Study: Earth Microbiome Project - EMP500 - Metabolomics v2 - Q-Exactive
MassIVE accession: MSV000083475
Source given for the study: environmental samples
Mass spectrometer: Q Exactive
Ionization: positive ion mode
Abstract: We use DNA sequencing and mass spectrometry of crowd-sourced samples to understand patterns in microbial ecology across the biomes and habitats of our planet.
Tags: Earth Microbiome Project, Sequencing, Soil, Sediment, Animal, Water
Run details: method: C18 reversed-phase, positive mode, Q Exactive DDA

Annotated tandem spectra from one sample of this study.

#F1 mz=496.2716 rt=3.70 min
Strong [above 10% of base peak]: 126.0219 [C2H8NO3S+], 157.1012 [C12H13+], 199.1479 [C15H19+], 208.0641 [C7H14NO4S+], 209.1323 [C16H17+], 211.1481 [C16H19+], 227.1431 [C16H19O+], 235.1481 [C18H19+], 253.1585 [C18H21O+], 317.2261 [C24H29+ (loss of C2H13NO6S)], 335.2368 [C24H31O+ (loss of C2H11NO5S)], 353.2476 [C24H33O2+ (loss of C2H9NO4S)], 460.2516 [C26H38NO4S+ (loss of 2 H2O)], 478.2617 [C26H40NO5S+ (loss of H2O)], 496.2717 [precursor]. Weak [below 10%]: 95.0855 [C7H11+], 159.1165 [C12H15+], 183.1169 [C14H15+], 197.1322 [C15H17+], 225.1636 [C17H21+], 307.2415 [C23H31+ (loss of C3H11NO6S)], 371.2585 [C24H35O3+ (loss of C2H7NO3S)].
Interpretation: The ion is C26H42NO6S+. Estimated probability 1.00.

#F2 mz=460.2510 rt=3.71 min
Strong [above 10% of base peak]: 126.0219 [C2H8NO3S+], 157.1012 [C12H13+], 183.1168 [C14H15+], 197.1322 [C15H17+], 199.1482 [C15H19+], 208.0636 [C7H14NO4S+], 209.1323 [C16H17+], 225.1637 [C17H21+], 227.1427 [C16H19O+], 235.1484 [C18H19+], 253.1582 [C18H21O+], 253.1945, 317.2262 [C24H29+ (loss of C2H9NO4S)], 335.2367 [C24H31O+ (loss of C2H7NO3S)], 460.2509 [precursor]. Weak [below 10%]: 81.0701, 95.0854, 105.0700, 131.0855, 159.1173 [C12H15+], 211.1483 [C16H19+], 223.1478 [C17H19+].
Interpretation: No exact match. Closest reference: a known compound, CC(CCC(=O)NCCS(=O)(=O)O)C1CCC2C3C(O)CC4CC(=O)CCC4(C)C3CC(O)C12C ([M+H-2H2O]+ 478.2622), shifted by -18.0106 (-H2O). That gives C26H38NO4S+. The scaffold is a hypothesis. Co-elutes with F1, which gives this ion as a fragment: possibly formed in the source.

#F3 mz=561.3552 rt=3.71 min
Strong [above 10% of base peak]: 126.0219 [C2H8NO3S+], 208.0642 [C7H14NO4S+], 209.1321, 227.1433 [C16H19O+], 319.2420 [C16H35N2O2S+], 337.2524 [C16H37N2O3S+], 462.2671 [C26H40NO4S+ (loss of C2H13NO3)], 480.2780 [C26H42NO5S+ (loss of C2H11NO2)]. Weak [below 10%]: 69.0702 [C5H9+], 70.0654 [C4H8N+], 86.0965 [C5H12N+], 107.0854 [C8H11+], 145.1014 [C11H13+], 147.1168 [C11H15+], 159.1169 [C12H15+], 161.1322 [C12H17+], 171.1151, 199.1478 [C15H19+], 213.1638 [C16H21+], 227.1786 [C17H23+], 241.1952 [C18H25+], 255.2101 [C19H27+].
Interpretation: Likely formula C28H49NO7S ([M+NH4]+, ion C28H53N2O7S+). Estimated probability 0.74.

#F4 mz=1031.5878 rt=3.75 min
Strong [above 10% of base peak]: 126.0219 [C2H8NO3S+], 159.1168 [C12H15+], 199.1479 [C15H19+], 208.0638 [C7H14NO4S+], 209.1324, 213.1636 [C16H21+], 227.1431 [C16H19O+], 227.1786 [C17H23+], 319.2419, 337.2525, 462.2670 [C26H40NO4S+], 480.2776 [C26H42NO5S+]. Weak [below 10%]: 107.0855 [C8H11+], 133.1010 [C10H13+], 145.1013 [C11H13+], 147.1168 [C11H15+], 157.1013 [C12H13+], 185.1323 [C14H17+], 211.1478 [C16H19+], 225.1637 [C17H21+], 241.1948 [C18H25+], 498.2882 [C26H44NO6S+].
Interpretation: The ion is C52H91N2O14S2+. Estimated probability 1.00.
Chance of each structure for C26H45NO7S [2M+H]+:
- Taurocholic acid, CC(CCC(=O)NCCS(=O)(=O)O)C1CCC2C3C(O)CC4CC(O)CCC4(C)C3CC(O)C12C, p=30%
- other, p=70%

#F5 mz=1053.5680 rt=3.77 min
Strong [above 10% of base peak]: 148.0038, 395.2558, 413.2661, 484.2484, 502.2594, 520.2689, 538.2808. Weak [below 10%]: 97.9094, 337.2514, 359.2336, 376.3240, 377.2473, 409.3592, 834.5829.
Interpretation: The ion is C52H90N2NaO14S2+. Likely class: Steroids and steroid derivatives. Estimated probability 1.00.
Chance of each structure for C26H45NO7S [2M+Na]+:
- Taurocholic acid, CC(CCC(=O)NCCS(=O)(=O)O)C1CCC2C3C(O)CC4CC(O)CCC4(C)C3CC(O)C12C, p=30%
- taurohyocholic acid, CC(CCC(=O)NCCS(=O)(=O)O)C1CCC2C3C(O)C(O)C4CC(O)CCC4(C)C3CCC12C, p=6%
- CC(CCC(=O)NCCS(=O)(=O)O)C1CCC2C3(O)CCC4CC(O)CCC4(C)C3CC(O)C12C, p=3%
- other, p=61%

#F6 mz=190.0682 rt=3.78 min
Strong [above 10% of base peak]: 143.0729 [C10H9N+•], 175.0450 [C10H9NS+•], 190.0684 [precursor]. Weak [below 10%]: 130.0652, 144.0808, 146.0962, 156.0807, 157.0886, 174.0372 [C10H8NS+ (loss of CH4)].
Interpretation: The ion is C11H12NS+. Estimated probability 0.98.

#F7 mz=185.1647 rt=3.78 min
Strong [above 10% of base peak]: 55.0547 [C4H7+ (loss of C6H14N2O)], 72.0446 [C3H6NO+ (loss of C7H15N)], 89.0709 [C3H9N2O+ (loss of C7H12)], 97.1011 [C7H13+ (loss of C3H8N2O)], 114.1277 [C7H16N+ (loss of C3H5NO)], 156.1383 [C9H18NO+ (loss of CH3N)], 157.1011, 168.1382 [C10H18NO+ (loss of NH3)], 185.1647 [precursor]. Weak [below 10%]: 60.0448 [C2H6NO+ (loss of C8H15N)], 69.0702, 84.0444, 86.0965, 101.0708, 126.1276, 129.0696, 138.1276, 142.0776, 143.0855, 156.0946, 170.1090.
Interpretation: The ion is C10H21N2O+. Estimated probability 0.97.

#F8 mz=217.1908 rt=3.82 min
Strong [above 10% of base peak]: 55.0547 [C4H7+ (loss of C7H18N2O2)], 72.0447 [C3H6NO+ (loss of C8H19NO)], 97.1012 [C7H13+ (loss of C4H12N2O2)], 114.1277 [C7H16N+ (loss of C4H9NO2)], 146.1540 [C8H20NO+ (loss of C3H5NO)], 156.1383 [C9H18NO+ (loss of C2H7NO)], 168.1382 [C10H18NO+ (loss of CH7NO)], 185.1647 [C10H21N2O+ (loss of CH4O)], 217.1910 [precursor]. Weak [below 10%]: 60.0449, 69.0702, 89.0710 [C3H9N2O+ (loss of C8H16O)], 117.0699, 129.0699, 129.1274 [C8H17O+ (loss of C3H8N2O)], 138.1279, 143.0860, 157.1008, 171.1168, 199.1115, 199.1800, 200.1642.
Interpretation: The ion is C11H25N2O2+. Estimated probability 0.99.
